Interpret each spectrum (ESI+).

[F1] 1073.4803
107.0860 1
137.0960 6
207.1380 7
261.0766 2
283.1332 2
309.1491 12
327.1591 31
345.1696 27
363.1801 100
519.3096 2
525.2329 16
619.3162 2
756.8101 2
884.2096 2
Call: No confident match or formula. RT 4.0 min.

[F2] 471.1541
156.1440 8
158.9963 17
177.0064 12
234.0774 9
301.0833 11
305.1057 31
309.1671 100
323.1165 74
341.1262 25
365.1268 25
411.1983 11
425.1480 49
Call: No annotation. RT 4.0 min.

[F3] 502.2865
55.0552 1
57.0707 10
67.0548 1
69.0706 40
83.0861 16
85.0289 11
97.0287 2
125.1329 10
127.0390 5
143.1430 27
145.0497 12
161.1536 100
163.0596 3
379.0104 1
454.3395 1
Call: Ion C21H44NO12+, likely [M+NH4]+ of C21H40O12; structure open. Class: Fatty Acyls. RT 4.0 min.
Peak formulas, by exact mass: 57.0707 C4H9+; 69.0706 C5H9+; 83.0861 C6H11+; 85.0289 C4H5O2+; 125.1329 C9H17+; 127.0390 C6H7O3+; 143.1430 C9H19O+; 145.0497 C6H9O4+; 161.1536 C9H21O2+

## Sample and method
Organism or sample type: Plectranthus barbatus
Mass spectrometer: Orbitrap Fusion
Material: leaf
Setting: botanical garden, adult live plants
Title: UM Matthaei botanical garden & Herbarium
